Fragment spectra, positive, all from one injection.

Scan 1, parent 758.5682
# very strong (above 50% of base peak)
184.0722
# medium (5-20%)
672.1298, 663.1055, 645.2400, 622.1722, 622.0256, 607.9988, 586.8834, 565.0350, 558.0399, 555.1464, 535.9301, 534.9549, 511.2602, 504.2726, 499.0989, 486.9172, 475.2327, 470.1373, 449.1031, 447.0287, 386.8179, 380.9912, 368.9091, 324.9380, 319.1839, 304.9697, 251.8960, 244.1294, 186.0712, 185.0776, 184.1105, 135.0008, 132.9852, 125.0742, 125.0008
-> PC 34:2, C42H80NO8P, [M+H]+; phosphatidylcholine by its class-specific fragments. Observed at 4.4 min.
Fragment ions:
504.2726: C24H43NO8P+
244.1294: C8H23NO5P+
184.1105: C6H19NO3P+
184.0722: C5H15NO4P+

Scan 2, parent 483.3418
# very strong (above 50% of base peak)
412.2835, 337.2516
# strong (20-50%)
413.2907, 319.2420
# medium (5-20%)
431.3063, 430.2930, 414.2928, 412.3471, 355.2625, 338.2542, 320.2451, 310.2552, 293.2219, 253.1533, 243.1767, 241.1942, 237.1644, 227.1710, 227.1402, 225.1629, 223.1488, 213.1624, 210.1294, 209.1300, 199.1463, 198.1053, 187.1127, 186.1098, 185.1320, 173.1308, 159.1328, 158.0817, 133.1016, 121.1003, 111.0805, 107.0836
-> Level 3: C26H43NO6 | [M+NH4]+ | glycocholic acid or isomer | CC(CCC(=O)NCC(=O)O)C1CCC2C3C(O)CC4CC(O)CCC4(C)C3CC(O)C12C. Class: Lipids and lipid-like molecules / Steroids and steroid derivatives. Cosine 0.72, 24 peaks. Observed at 4.7 min.
Fragment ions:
430.2930: C26H40NO4+ loss of 2 H2O + NH3
413.2907: C23H41O6+ loss of C3H6N2
412.2835: C26H38NO3+ loss of H9NO3
337.2516: C24H33O+
319.2420: C24H31+
293.2219: C17H29N2O2+
241.1942: C18H25+
237.1644: C18H21+
227.1402: C11H19N2O3+
225.1629: C17H21+
223.1488: C17H19+
213.1624: C16H21+
185.1320: C14H17+
158.0817: C7H12NO3+
133.1016: C10H13+
121.1003: C9H13+

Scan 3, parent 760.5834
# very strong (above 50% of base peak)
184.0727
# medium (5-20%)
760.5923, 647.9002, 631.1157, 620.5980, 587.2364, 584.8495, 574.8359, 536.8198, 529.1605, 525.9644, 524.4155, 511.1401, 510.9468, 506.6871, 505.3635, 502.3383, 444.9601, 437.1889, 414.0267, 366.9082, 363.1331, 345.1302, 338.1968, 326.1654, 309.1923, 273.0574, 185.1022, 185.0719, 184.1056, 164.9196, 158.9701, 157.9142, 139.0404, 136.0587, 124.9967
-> PC 34:1, C42H82NO8P, [M+H]+; phosphatidylcholine by its class-specific fragments. Observed at 4.8 min.
Fragment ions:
760.5923: precursor
620.5980: C40H78NO3+
505.3635: C27H54O6P+
338.1968: C18H28NO5+
184.0727: C5H15NO4P+

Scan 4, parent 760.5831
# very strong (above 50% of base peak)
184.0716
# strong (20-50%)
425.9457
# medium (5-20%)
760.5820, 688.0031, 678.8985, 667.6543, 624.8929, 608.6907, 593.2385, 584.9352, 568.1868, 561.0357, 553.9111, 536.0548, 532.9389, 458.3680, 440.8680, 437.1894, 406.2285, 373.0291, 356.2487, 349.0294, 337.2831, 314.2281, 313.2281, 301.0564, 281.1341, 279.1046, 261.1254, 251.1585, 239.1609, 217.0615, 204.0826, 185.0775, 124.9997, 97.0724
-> Fragments are those of a phosphatidylcholine. Mass fits PC 34:1, C42H82NO8P, as [M+H]+. Observed at 4.9 min.
Fragment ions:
760.5820: precursor
217.0615: C9H14O4P+
184.0716: C9H12O4+•
124.9997: C2H6O4P+

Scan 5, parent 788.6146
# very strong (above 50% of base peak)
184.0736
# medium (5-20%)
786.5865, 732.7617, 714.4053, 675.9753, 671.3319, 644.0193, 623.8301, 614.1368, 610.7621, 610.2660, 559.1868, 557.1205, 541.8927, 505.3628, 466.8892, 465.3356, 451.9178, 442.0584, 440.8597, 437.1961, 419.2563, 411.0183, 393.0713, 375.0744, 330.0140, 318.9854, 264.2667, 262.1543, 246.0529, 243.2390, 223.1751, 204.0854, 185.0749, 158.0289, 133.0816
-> PC 36:1, C44H86NO8P, [M+H]+; phosphatidylcholine by its class-specific fragments. Observed at 5.0 min.
Fragment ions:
505.3628: C27H54O6P+
465.3356: C24H50O6P+
264.2667: C18H34N+
246.0529: C9H13NO5P+
204.0854: C8H14NO5+
184.0736: C5H15NO4P+

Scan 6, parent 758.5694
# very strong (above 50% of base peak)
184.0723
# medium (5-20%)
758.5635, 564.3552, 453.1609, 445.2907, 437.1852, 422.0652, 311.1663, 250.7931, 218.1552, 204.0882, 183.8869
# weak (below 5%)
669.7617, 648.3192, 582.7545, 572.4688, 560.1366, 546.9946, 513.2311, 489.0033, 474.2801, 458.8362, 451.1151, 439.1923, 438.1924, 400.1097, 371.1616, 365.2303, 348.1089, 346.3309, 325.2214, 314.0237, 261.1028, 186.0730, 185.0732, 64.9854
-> Ion C42H81NO8P+, likely [M+H]+ of C42H80NO8P; structure open. Likely class: Glycerophospholipids. Observed at 5.7 min.
Fragment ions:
758.5635: precursor
445.2907: C20H46O8P+
365.2303: C21H33O5+
346.3309: C20H44NO3+
184.0723: C5H15NO4P+

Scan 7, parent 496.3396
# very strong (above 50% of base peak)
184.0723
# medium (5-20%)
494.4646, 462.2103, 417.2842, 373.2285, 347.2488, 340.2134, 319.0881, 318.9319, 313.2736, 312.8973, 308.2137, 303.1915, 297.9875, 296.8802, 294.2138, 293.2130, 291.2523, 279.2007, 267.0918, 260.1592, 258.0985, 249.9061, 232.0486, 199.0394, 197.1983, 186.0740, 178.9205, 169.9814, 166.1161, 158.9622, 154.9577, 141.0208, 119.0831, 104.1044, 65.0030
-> Composition C24H51NO7P+; not identified further. Likely class: Glycerophospholipids. Observed at 5.9 min.
Fragment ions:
313.2736: C19H37O3+
291.2523: C16H35O4+
184.0723: C5H15NO4P+
65.0030: C4HO+

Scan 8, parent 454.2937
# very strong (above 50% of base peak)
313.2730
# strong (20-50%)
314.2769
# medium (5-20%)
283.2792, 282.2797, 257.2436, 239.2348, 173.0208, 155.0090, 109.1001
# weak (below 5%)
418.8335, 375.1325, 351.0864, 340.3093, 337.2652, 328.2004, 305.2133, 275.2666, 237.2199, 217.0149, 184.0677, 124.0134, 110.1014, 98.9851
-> [M+H]+ of LPE 16:0, C21H44NO7P (rule-based lipid annotation). Observed at 6.2 min.
Fragment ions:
313.2730: C19H37O3+
282.2797: C18H36NO+
173.0208: C3H10O6P+
109.1001: C8H13+

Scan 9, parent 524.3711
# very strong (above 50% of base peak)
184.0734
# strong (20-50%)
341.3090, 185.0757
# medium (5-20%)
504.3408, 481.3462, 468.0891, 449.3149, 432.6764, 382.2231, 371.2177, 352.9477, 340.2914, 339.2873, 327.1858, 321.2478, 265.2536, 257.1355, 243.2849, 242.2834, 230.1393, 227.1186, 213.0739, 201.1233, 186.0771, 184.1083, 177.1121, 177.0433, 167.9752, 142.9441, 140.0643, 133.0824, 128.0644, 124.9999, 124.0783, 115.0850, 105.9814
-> [M+H]+ of LPC 18:0, C26H54NO7P (rule-based lipid annotation). Observed at 6.6 min.
Fragment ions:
371.2177: C16H36O7P+
341.3090: C24H39N+•
339.2873: C21H39O3+
265.2536: C18H33O+
242.2834: C16H36N+
230.1393: C11H20NO4+
184.1083: C6H19NO3P+
184.0734: C5H15NO4P+
124.9999: C2H6O4P+

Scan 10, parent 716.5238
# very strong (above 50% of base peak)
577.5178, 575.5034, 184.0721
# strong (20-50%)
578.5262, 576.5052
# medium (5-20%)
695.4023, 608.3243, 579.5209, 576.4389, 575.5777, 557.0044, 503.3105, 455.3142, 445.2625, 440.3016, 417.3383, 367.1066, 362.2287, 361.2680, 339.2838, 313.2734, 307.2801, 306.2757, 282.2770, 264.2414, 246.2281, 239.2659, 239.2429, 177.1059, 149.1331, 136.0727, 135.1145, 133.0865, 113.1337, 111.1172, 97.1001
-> Composition C39H75NO8P+; not identified further. Likely class: Glycerophospholipids. Observed at 7.3 min.
Fragment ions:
577.5178: C37H69O4+
576.4389: C31H63NO6P+
575.5034: C37H67O4+
503.3105: C26H48O7P+
455.3142: C22H48O7P+
417.3383: C27H45O3+
313.2734: C19H37O3+
282.2770: C18H36NO+
184.0721: C5H15NO4P+
149.1331: C11H17+
111.1172: C8H15+
97.1001: C7H13+

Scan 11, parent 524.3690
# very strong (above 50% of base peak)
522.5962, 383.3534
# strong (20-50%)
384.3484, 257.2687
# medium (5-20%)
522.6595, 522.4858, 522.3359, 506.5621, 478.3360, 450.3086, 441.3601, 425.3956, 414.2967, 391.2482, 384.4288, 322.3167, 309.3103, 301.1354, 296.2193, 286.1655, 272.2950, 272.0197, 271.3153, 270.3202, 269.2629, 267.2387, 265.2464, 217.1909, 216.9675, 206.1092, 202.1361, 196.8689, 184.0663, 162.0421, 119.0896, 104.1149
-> [M+H]+ of LPE 21:0, C26H54NO7P (rule-based lipid annotation). Observed at 7.6 min.
Fragment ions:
414.2967: C19H45NO6P+
384.3484: C23H46NO3+
383.3534: C24H47O3+
272.2950: C17H38NO+

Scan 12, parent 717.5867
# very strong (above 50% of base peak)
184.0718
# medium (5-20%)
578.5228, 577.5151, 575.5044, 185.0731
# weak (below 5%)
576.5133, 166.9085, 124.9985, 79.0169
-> Level 3: SM 35:1;O2 | C40H81N2O6P | [M+H]+. Observed at 8.5 min.
Fragment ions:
578.5228: C33H73NO4P+
124.9985: C4HN2O3+

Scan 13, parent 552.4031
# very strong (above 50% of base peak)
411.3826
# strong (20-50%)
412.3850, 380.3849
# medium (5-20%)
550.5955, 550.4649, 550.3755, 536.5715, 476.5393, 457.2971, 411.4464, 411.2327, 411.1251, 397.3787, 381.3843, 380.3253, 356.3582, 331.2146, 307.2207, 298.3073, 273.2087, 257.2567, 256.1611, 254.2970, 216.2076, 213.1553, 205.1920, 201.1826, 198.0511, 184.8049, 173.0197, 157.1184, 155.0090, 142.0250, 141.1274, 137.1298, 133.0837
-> LPE 23:0, C28H58NO7P, [M+H]+; lysophosphatidylethanolamine by its class-specific fragments. Observed at 8.5 min.
Fragment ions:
411.3826: C26H51O3+
198.0511: C5H13NO5P+
173.0197: C3H10O6P+
142.0250: C6H6O4+•
141.1274: C9H17O+

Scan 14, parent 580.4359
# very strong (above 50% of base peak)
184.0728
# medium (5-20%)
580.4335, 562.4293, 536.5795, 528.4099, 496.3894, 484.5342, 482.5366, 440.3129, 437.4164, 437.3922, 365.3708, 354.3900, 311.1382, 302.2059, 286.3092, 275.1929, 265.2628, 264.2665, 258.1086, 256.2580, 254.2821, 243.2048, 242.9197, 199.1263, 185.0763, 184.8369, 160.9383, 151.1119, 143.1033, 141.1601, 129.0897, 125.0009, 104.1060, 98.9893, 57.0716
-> Fragments are those of a lysophosphatidylcholine. Mass fits LPC 22:0, C30H62NO7P, as [M+H]+. Observed at 8.6 min.
Fragment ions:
580.4335: precursor
496.3894: C29H55NO3P+ loss of CH8O4
440.3129: C21H47NO6P+
286.3092: C18H40NO+
264.2665: C18H34N+
258.1086: C8H21NO6P+
184.0728: C5H15NO4P+
151.1119: C10H15O+
104.1060: C5H14NO+

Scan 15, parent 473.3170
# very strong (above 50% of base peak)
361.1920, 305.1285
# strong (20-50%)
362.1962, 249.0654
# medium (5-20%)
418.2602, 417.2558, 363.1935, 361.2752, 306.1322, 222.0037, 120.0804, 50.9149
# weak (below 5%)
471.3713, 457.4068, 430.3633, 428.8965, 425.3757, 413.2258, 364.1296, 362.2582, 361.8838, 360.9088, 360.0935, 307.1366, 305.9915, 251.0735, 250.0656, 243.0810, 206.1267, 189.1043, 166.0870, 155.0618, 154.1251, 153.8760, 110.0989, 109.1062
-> Ion C29H46O3P+, likely [M+H]+ of C29H45O3P; structure open. Likely class: Benzene and substituted derivatives. Observed at 9.0 min.
Fragment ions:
417.2558: C25H38O3P+ loss of C4H8
361.1920: C21H30O3P+
305.1285: C17H22O3P+
Structure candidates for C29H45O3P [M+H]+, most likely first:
0.25 CC(C)(C)c1ccc(OP(C)(=O)Oc2ccc(C(C)(C)C)cc2C(C)(C)C)c(C(C)(C)C)c1
0.14 bis(2,4-ditert-butylphenyl) methyl phosphite, COP(Oc1ccc(C(C)(C)C)cc1C(C)(C)C)Oc1ccc(C(C)(C)C)cc1C(C)(C)C
0.11 Cc1cc(C(C)(C)C)c(OP(O)Oc2ccc(C(C)(C)C)cc2C(C)(C)C)c(C(C)(C)C)c1
0.50 not listed

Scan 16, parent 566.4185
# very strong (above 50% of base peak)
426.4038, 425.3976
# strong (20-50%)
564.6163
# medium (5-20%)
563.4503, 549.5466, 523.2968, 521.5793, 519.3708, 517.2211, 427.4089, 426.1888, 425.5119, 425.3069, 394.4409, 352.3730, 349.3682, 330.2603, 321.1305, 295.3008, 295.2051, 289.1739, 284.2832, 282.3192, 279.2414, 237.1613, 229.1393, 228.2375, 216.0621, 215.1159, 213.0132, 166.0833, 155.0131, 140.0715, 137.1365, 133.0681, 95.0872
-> Level 3: LPE 24:0 | C29H60NO7P | [M+H]+. Observed at 9.1 min.
Fragment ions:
425.3976: C27H53O3+
394.4409: C27H56N+
295.3008: C20H39O+
295.2051: C21H27O+
237.1613: C11H26O3P+
216.0621: C5H15NO6P+
140.0715: C7H10NO2+

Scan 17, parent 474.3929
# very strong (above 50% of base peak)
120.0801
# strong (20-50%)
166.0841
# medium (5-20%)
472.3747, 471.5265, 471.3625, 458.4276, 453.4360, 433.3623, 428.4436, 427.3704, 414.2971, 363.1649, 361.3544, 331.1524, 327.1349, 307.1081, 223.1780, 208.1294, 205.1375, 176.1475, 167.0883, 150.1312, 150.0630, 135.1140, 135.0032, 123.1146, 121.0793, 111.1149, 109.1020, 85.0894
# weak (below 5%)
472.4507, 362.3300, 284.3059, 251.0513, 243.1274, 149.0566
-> Composition C30H52NO3+; not identified further. Likely class: Carboxylic acids and derivatives. Observed at 9.6 min.
Fragment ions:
120.0801: C8H10N+
109.1020: C8H13+

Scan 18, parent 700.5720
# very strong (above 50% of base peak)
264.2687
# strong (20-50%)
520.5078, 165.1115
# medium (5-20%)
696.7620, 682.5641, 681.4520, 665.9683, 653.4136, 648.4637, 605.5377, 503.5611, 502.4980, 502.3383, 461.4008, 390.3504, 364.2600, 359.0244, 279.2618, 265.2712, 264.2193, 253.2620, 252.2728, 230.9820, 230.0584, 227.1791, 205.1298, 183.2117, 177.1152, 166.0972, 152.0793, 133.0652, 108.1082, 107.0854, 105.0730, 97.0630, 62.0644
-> Head-group and chain ions give hexosylceramide: HexCer 18:1;O2/16:0, C40H77NO8, [M+H]+. Observed at 10.0 min.
Fragment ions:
682.5641: C40H76NO7+ loss of H2O
520.5078: C34H66NO2+
502.4980: C34H64NO+
502.3383: C26H48NO8+
390.3504: C26H46O2+•
364.2600: C22H36O4+•
264.2687: C18H34N+
227.1791: C17H23+
183.2117: C13H27+
177.1152: C11H15NO+•
165.1115: C7H17O4+
133.0652: C9H9O+
107.0854: C8H11+

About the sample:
Source given for the study: Pseudomonas aeruginosa group
Mass spectrometer: maXis
Setting: pH 5
Material: sputum culture in artificial CF medium
Dataset: WinCF pH Experiments
